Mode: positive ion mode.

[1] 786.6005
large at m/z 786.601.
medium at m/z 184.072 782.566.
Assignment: The ion is C44H85NO8P+. Likely class: Glycerophospholipids. (p = 0.91). RT 9.6 min.
Fragment ions: m/z 786.601 precursor; m/z 184.072 C5H15NO4P+

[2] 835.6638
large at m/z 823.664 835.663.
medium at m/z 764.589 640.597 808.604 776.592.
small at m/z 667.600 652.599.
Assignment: C47H93N2NaO6P+; most likely C47H93N2O6P as [M+Na]+. No structure assigned. Likely class: Sphingolipids. (p = 0.95). RT 8.2 min.
Fragment ions: m/z 835.663 precursor; m/z 776.592 C44H84NNaO6P+ (C3H9N lost); m/z 764.589 C43H84NNaO6P+ (C4H9N lost)

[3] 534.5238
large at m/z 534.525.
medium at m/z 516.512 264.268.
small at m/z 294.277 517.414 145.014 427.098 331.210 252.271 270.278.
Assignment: Fragments are those of a ceramide. Mass fits Cer 18:1;O2/17:0, C35H69NO3, as [M+H-H2O]+. Double-bond positions are not determined. RT 8.6 min.
Fragment ions: m/z 534.525 precursor; m/z 516.512 C35H66NO+ (H2O lost); m/z 294.277 C19H36NO+; m/z 270.278 C17H36NO+; m/z 264.268 C18H34N+

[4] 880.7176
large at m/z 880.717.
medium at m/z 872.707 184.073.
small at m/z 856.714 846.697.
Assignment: [M+H]+ of PC O-44:4, C52H98NO7P (rule-based lipid annotation). RT 9.1 min.
Fragment ions: m/z 880.717 precursor; m/z 184.073 C5H15NO4P+

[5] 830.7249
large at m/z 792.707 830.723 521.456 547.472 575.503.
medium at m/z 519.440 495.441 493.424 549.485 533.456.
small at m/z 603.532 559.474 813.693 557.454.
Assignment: The ion is C52H96NO6+. (p = 0.97). RT 9.9 min.
Fragment ions: m/z 830.723 precursor; m/z 813.693 C52H93O6+ (NH3 lost); m/z 792.707 C49H94NO6+ (C3H2 lost); m/z 603.532 C39H71O4+; m/z 575.503 C37H67O4+; m/z 559.474 C36H63O4+; m/z 557.454 C36H61O4+; m/z 549.485 C35H65O4+; m/z 547.472 C35H63O4+; m/z 533.456 C34H61O4+; m/z 521.456 C33H61O4+; m/z 519.440 C33H59O4+; m/z 495.441 C31H59O4+; m/z 493.424 C31H57O4+

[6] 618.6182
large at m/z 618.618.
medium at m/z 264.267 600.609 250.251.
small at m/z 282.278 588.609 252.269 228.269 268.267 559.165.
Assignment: Lipid: Cer 18:1;O2/23:0 (C41H81NO3, [M+H-H2O]+). Double-bond positions are not determined. RT 8.8 min.
Fragment ions: m/z 618.618 precursor; m/z 600.609 C41H78NO+ (H2O lost); m/z 588.609 C40H78NO+ (CH2O lost); m/z 282.278 C18H36NO+; m/z 264.267 C18H34N+; m/z 252.269 C17H34N+; m/z 250.251 C17H32N+; m/z 228.269 C15H34N+

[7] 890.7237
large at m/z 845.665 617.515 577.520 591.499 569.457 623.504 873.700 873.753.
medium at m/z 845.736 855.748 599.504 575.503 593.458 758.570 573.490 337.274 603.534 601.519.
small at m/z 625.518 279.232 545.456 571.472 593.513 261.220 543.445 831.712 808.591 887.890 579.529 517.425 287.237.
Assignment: triacylglycerol; TG 54:9; C57H92O6; [M+NH4]+. Sum composition; the individual chains are not resolved. RT 9.7 min.
Fragment ions: m/z 873.700 C57H93O6+ (NH3 lost); m/z 845.665 C55H89O6+ (C2H7N lost); m/z 625.518 C41H69O4+; m/z 623.504 C41H67O4+; m/z 617.515 C39H69O5+; m/z 603.534 C39H71O4+; m/z 601.519 C39H69O4+; m/z 599.504 C39H67O4+; m/z 593.513 C37H69O5+; m/z 593.458 C39H61O4+; m/z 591.499 C37H67O5+; m/z 579.529 C37H71O4+; m/z 577.520 C37H69O4+; m/z 575.503 C37H67O4+; m/z 571.472 C37H63O4+; m/z 569.457 C37H61O4+; m/z 545.456 C35H61O4+; m/z 517.425 C33H57O4+; m/z 337.274 C21H37O3+; m/z 287.237 C20H31O+; m/z 279.232 C18H31O2+; m/z 261.220 C18H29O+

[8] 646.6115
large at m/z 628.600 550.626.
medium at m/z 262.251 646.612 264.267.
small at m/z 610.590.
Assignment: The ion is C42H80NO3+. (p = 0.98). RT 8.2 min.
Fragment ions: m/z 646.612 precursor; m/z 628.600 C42H78NO2+ (H2O lost); m/z 610.590 C42H76NO+ (2 H2O lost); m/z 264.267 C18H34N+; m/z 262.251 C18H32N+

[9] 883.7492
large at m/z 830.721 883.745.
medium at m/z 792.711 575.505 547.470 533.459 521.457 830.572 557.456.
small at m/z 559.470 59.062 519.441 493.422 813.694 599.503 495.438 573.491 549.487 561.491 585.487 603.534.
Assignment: The ion is C55H99N2O6+. Another ion of the same compound would help confirm this. (p = 0.92). RT 9.9 min.
Fragment ions: m/z 883.745 precursor; m/z 830.721 C52H96NO6+ (C3H3N lost); m/z 813.694 C52H93O6+ (C3H6N2 lost); m/z 792.711 C49H94NO6+ (C6H5N lost); m/z 575.505 C37H67O4+; m/z 573.491 C37H65O4+; m/z 521.457 C33H61O4+; m/z 519.441 C33H59O4+; m/z 495.438 C31H59O4+

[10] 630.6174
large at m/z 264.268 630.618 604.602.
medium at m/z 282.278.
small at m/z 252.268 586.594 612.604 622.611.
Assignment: The ion is C42H80NO2+. Likely class: Sphingolipids. (p = 1.00). RT 8.5 min.
Fragment ions: m/z 630.618 precursor; m/z 612.604 C42H78NO+ (H2O lost); m/z 604.602 C40H78NO2+ (C2H2 lost); m/z 586.594 C40H76NO+ (C2H4O lost); m/z 282.278 C18H36NO+; m/z 264.268 C18H34N+; m/z 252.268 C17H34N+

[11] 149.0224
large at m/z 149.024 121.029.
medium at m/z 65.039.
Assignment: The ion is C8H5O3+. May be an in-source fragment. (p = 1.00). RT 8.1 min.
Fragment ions: m/z 149.024 precursor; m/z 121.029 C7H5O2+ (CO lost); m/z 65.039 C5H5+ (C3O3 lost)

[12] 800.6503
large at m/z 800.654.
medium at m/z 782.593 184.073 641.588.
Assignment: Level 3: PC O-38:2 | C46H90NO7P | [M+H]+. RT 8.0 min.
Fragment ions: m/z 800.654 precursor; m/z 641.588 C43H77O3+ (C3H14NO4P lost); m/z 184.073 C5H15NO4P+

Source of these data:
Organism or sample type: Mus musculus
Sample metadata: time: 10 months; treatment: maternal Western high-fat diet, no BPA; material: plasma
Dataset: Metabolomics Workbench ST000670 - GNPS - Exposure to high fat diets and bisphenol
